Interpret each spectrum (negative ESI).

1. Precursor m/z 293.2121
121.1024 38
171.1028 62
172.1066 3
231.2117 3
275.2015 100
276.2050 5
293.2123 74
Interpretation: [M-H]- of FA 18:3;O, C18H30O3; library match, given at the level the spectrum supports. The places of the oxygens and of any double bond are not determined. Energy setting: 27.5.
Peaks: 121.1024: C9H13- | 171.1028: C9H15O3- | 231.2117: C17H27- | 275.2015: C18H27O2- | 293.2123: C18H29O3- precursor

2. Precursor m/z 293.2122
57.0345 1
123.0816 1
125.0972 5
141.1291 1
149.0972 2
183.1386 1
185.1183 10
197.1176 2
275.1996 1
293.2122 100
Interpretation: FA 18:3;O, C18H30O3, [M-H]- (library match). Energy setting: 27.5.
Peaks: 125.0972: C8H13O- | 141.1291: C9H17O- | 149.0972: C10H13O- | 185.1183: C10H17O3- | 293.2122: C18H29O3- precursor

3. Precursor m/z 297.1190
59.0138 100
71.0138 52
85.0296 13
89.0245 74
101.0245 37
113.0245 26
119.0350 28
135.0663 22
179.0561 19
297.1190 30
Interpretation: Composition C11H21O9-; not identified further. Energy setting: 27.5.
Peaks: 59.0138: C2H3O2- | 71.0138: C3H3O2- | 85.0296: C4H5O2- | 89.0245: C3H5O3- | 101.0245: C4H5O3- | 113.0245: C5H5O3- | 119.0350: C4H7O4- | 135.0663: C5H11O4- | 179.0561: C6H11O6- | 297.1190: C11H21O9- precursor

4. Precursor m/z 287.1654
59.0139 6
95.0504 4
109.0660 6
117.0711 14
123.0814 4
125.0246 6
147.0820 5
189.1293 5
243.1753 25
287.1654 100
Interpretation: Likely formula C18H24O3 ([M-H]-, ion C18H23O3-). Energy setting: 27.5.
Candidates for C18H24O3 [M-H]-, with the chance of each: CCC=CCC1C(=O)C=CC1C=C=CCCCCC(=O)O, p=0.30 | not listed, p=0.70
Peaks: 59.0139: C2H3O2- | 95.0504: C6H7O- | 109.0660: C7H9O- | 117.0711: C9H9- | 123.0814: C8H11O- | 125.0246: C6H5O3- | 147.0820: C10H11O- | 189.1293: C13H17O- | 243.1753: C17H23O- | 287.1654: C18H23O3- precursor

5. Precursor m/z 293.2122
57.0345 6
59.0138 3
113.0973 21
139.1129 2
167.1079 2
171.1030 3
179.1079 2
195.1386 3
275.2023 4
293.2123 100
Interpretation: Tentative: FA 18:3;O (C18H30O3, [M-H]-). Energy setting: 27.5.
Peaks: 57.0345: C3H5O- | 59.0138: C2H3O2- | 113.0973: C7H13O- | 139.1129: C9H15O- | 167.1079: C10H15O2- | 179.1079: C11H15O2- | 195.1386: C12H19O2- | 275.2023: C18H27O2- | 293.2123: C18H29O3- precursor

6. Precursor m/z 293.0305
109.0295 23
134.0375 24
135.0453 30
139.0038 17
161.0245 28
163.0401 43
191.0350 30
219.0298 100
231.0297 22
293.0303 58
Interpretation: Likely formula C13H10O8 ([M-H]-, ion C13H9O8-). Energy setting: 27.5.
Candidates for C13H10O8 [M-H]-, with the chance of each: O=C1OC2(C=Cc3ccc(O)c(O)c3)C=C(O)C1(O)OO2, p=0.35 | not listed, p=0.65
Peaks: 109.0295: C6H5O2- | 134.0375: C8H6O2-• | 161.0245: C9H5O3- | 163.0401: C9H7O3- | 191.0350: C10H7O4- | 219.0298: C11H7O5- | 231.0297: C12H7O5- | 293.0303: C13H9O8- precursor

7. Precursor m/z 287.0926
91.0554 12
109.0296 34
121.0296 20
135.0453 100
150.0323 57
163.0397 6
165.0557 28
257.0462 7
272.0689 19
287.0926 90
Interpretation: Level 3: related to the [M-H]- ion of Vestitol, COc1ccc(C2COc3cc(O)ccc3C2)c(O)c1, with +O (+15.9949 Da). Likely C16H16O5, observed as [M-H]-. Suggests an extra oxygen (hydroxylated or oxidized form). The formula is firmer than the structure. Energy setting: 27.5.
Peaks: 91.0554: C7H7- | 109.0296: C6H5O2- | 121.0296: C7H5O2- | 135.0453: C8H7O2- | 150.0323: C8H6O3-• | 163.0397: C9H7O3- | 165.0557: C9H9O3- | 257.0462: C14H9O5- | 272.0689: C15H12O5-• | 287.0926: C16H15O5- precursor

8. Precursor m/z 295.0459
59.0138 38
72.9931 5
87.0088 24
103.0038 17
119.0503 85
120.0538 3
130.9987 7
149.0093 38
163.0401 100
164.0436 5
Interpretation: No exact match. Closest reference: caftaric acid, O=C(C=Cc1ccc(O)c(O)c1)OC(C(=O)O)C(O)C(=O)O ([M-H]- 311.0409), shifted by -15.9949 (-O). So [M-H]- of C13H12O8. Probably one oxygen fewer (a deoxy form); the site is not known. The scaffold is a hypothesis. Energy setting: 27.5.
Peaks: 59.0138: C2H3O2- | 72.9931: C2HO3- | 87.0088: C3H3O3- | 103.0038: C3H3O4- | 119.0503: C8H7O- | 149.0093: C4H5O6- | 163.0401: C9H7O3-

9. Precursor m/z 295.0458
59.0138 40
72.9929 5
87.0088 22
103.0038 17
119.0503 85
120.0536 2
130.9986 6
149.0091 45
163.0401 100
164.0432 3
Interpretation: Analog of caftaric acid (O=C(C=Cc1ccc(O)c(O)c1)OC(C(=O)O)C(O)C(=O)O); mass difference -15.9949, -O. So [M-H]- of C13H12O8. Suggests one oxygen fewer (a deoxy form). Treat the relationship as a lead only. Energy setting: 27.5.
Peaks: 59.0138: C2H3O2- | 72.9929: C2HO3- | 87.0088: C3H3O3- | 103.0038: C3H3O4- | 119.0503: C8H7O- | 149.0091: C4H5O6- | 163.0401: C9H7O3-

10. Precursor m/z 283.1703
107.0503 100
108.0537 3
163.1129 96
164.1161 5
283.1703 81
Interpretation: Likely formula C19H24O2 ([M-H]-, ion C19H23O2-). Energy setting: 27.5.
Candidates for C19H24O2 [M-H]-, with the chance of each: Cc1ccc(O)c(Cc2cc(C)cc(C(C)(C)C)c2O)c1, p=0.47 | not listed, p=0.53
Peaks: 107.0503: C7H7O- | 163.1129: C11H15O- | 283.1703: C19H23O2- precursor

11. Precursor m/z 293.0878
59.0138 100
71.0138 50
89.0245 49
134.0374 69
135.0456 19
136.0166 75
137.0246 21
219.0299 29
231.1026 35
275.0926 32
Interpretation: Likely formula C11H18O9 ([M-H]-, ion C11H17O9-). Energy setting: 27.5.
Peaks: 59.0138: C2H3O2- | 71.0138: C3H3O2- | 89.0245: C3H5O3- | 134.0374: C8H6O2-• | 135.0456: C8H7O2- | 136.0166: C7H4O3-• | 137.0246: C7H5O3-

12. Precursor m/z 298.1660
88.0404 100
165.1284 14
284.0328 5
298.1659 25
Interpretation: Likely formula C15H25NO5 ([M-H]-, ion C15H24NO5-). Energy setting: 27.5.
Peaks: 88.0404: C3H6NO2- | 165.1284: C11H17O- | 298.1659: C15H24NO5- precursor

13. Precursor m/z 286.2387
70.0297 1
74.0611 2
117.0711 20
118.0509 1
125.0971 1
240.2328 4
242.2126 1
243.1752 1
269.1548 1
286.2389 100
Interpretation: Tentative composition C16H32NO3-. Energy setting: 27.5.
Peaks: 70.0297: C3H4NO- | 74.0611: C3H8NO- | 117.0711: C9H9- | 118.0509: C4H8NO3- | 125.0971: C8H13O- | 242.2126: C14H28NO2- | 286.2389: C16H32NO3- precursor

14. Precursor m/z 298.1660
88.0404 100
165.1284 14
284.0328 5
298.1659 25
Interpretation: Likely formula C15H25NO5 ([M-H]-, ion C15H24NO5-). Energy setting: 27.5.
Peaks: 88.0404: C3H6NO2- | 165.1284: C11H17O- | 298.1659: C15H24NO5- precursor

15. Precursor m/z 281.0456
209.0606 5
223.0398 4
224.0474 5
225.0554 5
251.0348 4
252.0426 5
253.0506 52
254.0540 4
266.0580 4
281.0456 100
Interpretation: Neutral formula C16H10O5 ([M-H]-); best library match Pseudobaptigenin, SMILES c12cc(O)ccc1c(=O)c(-c1ccc3c(c1)OCO3)co2. Energy setting: 27.5.
Peaks: 209.0606: C14H9O2- | 225.0554: C14H9O3- | 253.0506: C15H9O4- | 281.0456: C16H9O5- precursor

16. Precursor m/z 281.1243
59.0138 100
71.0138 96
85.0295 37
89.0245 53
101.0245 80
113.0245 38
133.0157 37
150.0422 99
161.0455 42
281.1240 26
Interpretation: Likely formula C11H22O8 ([M-H]-, ion C11H21O8-). Energy setting: 27.5.
Candidates for C11H22O8 [M-H]-, with the chance of each: CC(O)C(O)CCOC1OC(CO)C(O)C(O)C1O, p=0.06 | CC(C)(O)C(O)COC1OC(CO)C(O)C(O)C1O (in silico), p=0.05 | not listed, p=0.89
Peaks: 59.0138: C2H3O2- | 71.0138: C3H3O2- | 85.0295: C4H5O2- | 89.0245: C3H5O3- | 101.0245: C4H5O3- | 113.0245: C5H5O3- | 161.0455: C6H9O5- | 281.1240: C11H21O8- precursor

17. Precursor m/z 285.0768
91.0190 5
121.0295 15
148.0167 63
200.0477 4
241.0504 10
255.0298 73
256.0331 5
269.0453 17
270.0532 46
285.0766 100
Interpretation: Composition C16H13O5-; not identified further. Energy setting: 27.5.
Peaks: 121.0295: C7H5O2- | 241.0504: C14H9O4- | 269.0453: C15H9O5- | 270.0532: C15H10O5-• | 285.0766: C16H13O5- precursor

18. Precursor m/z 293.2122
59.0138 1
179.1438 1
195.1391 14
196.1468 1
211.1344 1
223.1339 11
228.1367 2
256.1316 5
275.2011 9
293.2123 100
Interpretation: Lipid FA 18:3;O (C18H30O3, [M-H]-), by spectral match. Energy setting: 27.5.
Peaks: 59.0138: C2H3O2- | 179.1438: C12H19O- | 195.1391: C12H19O2- | 223.1339: C13H19O3- | 293.2123: C18H29O3- precursor

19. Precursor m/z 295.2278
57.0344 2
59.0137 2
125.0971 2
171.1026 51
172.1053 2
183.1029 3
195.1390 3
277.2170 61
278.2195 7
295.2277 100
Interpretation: FA 18:2;O, C18H32O3, [M-H]- (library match). Energy setting: 27.5.
Peaks: 59.0137: C2H3O2- | 125.0971: C8H13O- | 171.1026: C9H15O3- | 295.2277: C18H31O3- precursor

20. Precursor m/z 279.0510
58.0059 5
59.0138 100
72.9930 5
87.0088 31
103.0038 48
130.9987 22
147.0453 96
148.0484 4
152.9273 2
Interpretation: Composition C13H11O7-; not identified further. Energy setting: 27.5.
Peaks: 59.0138: C2H3O2- | 72.9930: C2HO3- | 87.0088: C3H3O3- | 103.0038: C3H3O4- | 130.9987: C4H3O5- | 147.0453: C9H7O2-

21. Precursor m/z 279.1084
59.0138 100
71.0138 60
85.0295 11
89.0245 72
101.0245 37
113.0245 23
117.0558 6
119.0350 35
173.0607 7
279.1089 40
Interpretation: Likely formula C11H20O8 ([M-H]-, ion C11H19O8-). Energy setting: 27.5.
Peaks: 59.0138: C2H3O2- | 71.0138: C3H3O2- | 85.0295: C4H5O2- | 89.0245: C3H5O3- | 101.0245: C4H5O3- | 113.0245: C5H5O3- | 117.0558: C5H9O3- | 119.0350: C4H7O4- | 279.1089: C11H19O8- precursor

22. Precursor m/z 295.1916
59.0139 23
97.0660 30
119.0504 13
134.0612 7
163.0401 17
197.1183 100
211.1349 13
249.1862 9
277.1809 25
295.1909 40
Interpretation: Composition C17H27O4-; not identified further. Energy setting: 27.5.
Peaks: 59.0139: C2H3O2- | 97.0660: C6H9O- | 119.0504: C8H7O- | 197.1183: C11H17O3- | 211.1349: C12H19O3- | 249.1862: C16H25O2- | 277.1809: C17H25O3- | 295.1909: C17H27O4- precursor

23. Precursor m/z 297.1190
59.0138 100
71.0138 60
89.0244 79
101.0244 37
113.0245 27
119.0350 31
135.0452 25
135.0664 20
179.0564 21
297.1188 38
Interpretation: Composition C11H21O9-; not identified further. Energy setting: 27.5.
Peaks: 59.0138: C2H3O2- | 71.0138: C3H3O2- | 89.0244: C3H5O3- | 101.0244: C4H5O3- | 113.0245: C5H5O3- | 119.0350: C4H7O4- | 135.0452: C8H7O2- | 135.0664: C5H11O4- | 179.0564: C6H11O6- | 297.1188: C11H21O9- precursor

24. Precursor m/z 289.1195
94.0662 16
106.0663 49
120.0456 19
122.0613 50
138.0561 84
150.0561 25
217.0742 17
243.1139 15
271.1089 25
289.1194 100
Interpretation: Composition C15H17N2O4-; not identified further. Energy setting: 27.5.
Peaks: 94.0662: C6H8N- | 106.0663: C7H8N- | 120.0456: C7H6NO- | 122.0613: C7H8NO- | 138.0561: C7H8NO2- | 150.0561: C8H8NO2- | 217.0742: C12H11NO3-• | 243.1139: C14H15N2O2- | 271.1089: C15H15N2O3- | 289.1194: C15H17N2O4- precursor

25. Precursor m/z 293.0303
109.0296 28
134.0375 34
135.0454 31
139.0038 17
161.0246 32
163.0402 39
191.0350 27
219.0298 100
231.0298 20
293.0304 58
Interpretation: Likely formula C13H10O8 ([M-H]-, ion C13H9O8-). Energy setting: 27.5.
Candidates for C13H10O8 [M-H]-, with the chance of each: O=C1OC2(C=Cc3ccc(O)c(O)c3)C=C(O)C1(O)OO2, p=0.35 | not listed, p=0.65
Peaks: 109.0296: C6H5O2- | 134.0375: C8H6O2-• | 161.0246: C9H5O3- | 163.0402: C9H7O3- | 191.0350: C10H7O4- | 219.0298: C11H7O5- | 231.0298: C12H7O5- | 293.0304: C13H9O8- precursor

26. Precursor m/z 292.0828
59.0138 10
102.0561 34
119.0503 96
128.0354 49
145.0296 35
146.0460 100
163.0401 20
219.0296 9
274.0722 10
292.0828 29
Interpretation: Composition C14H14NO6-; not identified further. Energy setting: 27.5.
Peaks: 59.0138: C2H3O2- | 102.0561: C4H8NO2- | 119.0503: C8H7O- | 128.0354: C5H6NO3- | 145.0296: C9H5O2- | 146.0460: C5H8NO4- | 163.0401: C9H7O3- | 219.0296: C11H7O5- | 274.0722: C14H12NO5- | 292.0828: C14H14NO6- precursor

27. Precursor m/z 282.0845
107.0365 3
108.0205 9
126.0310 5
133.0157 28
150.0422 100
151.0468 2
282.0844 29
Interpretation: [M-H]- of Guanosine (C10H13N5O5); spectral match. Nc1nc(=O)c2ncn(C3OC(CO)C(O)C3O)c2[nH]1. Energy setting: 27.5.
Peaks: 107.0365: C4H3N4- | 108.0205: C4H2N3O- | 126.0310: C4H4N3O2- | 150.0422: C5H4N5O- (piece *n1cnc2c(=O)nc(N)[nH]c21) | 282.0844: C10H12N5O5- precursor

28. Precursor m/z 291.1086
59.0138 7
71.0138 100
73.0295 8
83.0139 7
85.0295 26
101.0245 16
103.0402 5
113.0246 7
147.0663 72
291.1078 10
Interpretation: Likely formula C12H20O8 ([M-H]-, ion C12H19O8-). Energy setting: 27.5.
Peaks: 59.0138: C2H3O2- | 71.0138: C3H3O2- | 73.0295: C3H5O2- | 83.0139: C4H3O2- | 85.0295: C4H5O2- | 101.0245: C4H5O3- | 103.0402: C4H7O3- | 113.0246: C5H5O3- | 147.0663: C6H11O4- | 291.1078: C12H19O8- precursor

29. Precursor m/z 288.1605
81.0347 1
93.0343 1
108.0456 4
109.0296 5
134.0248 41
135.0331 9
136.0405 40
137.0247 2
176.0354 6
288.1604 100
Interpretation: Likely formula C17H23NO3 ([M-H]-, ion C17H22NO3-). Energy setting: 27.5.
Peaks: 108.0456: C6H6NO- | 109.0296: C6H5O2- | 134.0248: C7H4NO2- | 135.0331: C7H5NO2-• | 136.0405: C7H6NO2- | 137.0247: C7H5O3- | 176.0354: C9H6NO3- | 288.1604: C17H22NO3- precursor

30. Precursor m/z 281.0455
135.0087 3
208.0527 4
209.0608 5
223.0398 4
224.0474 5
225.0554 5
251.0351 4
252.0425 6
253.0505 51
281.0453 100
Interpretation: Pseudobaptigenin, O=c1c(-c2ccc3c(c2)OCO3)coc2cc(O)ccc12 or a close isomer (C16H10O5, [M-H]-). Energy setting: 27.5.
Candidates for C16H10O5 [M-H]-, with the chance of each: Pseudobaptigenin, O=c1c(-c2ccc3c(c2)OCO3)coc2cc(O)ccc12, p=0.49 | not listed, p=0.51
Peaks: 209.0608: C14H9O2- | 225.0554: C14H9O3- | 253.0505: C15H9O4- | 281.0453: C16H9O5- precursor

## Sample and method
Species named by the depositors: Pterocarpus macrocarpus
Instrument: Q Exactive
Dataset: Reference metabolome of Pterocarpus macrocarpus, several tissues, redundant spectra removed
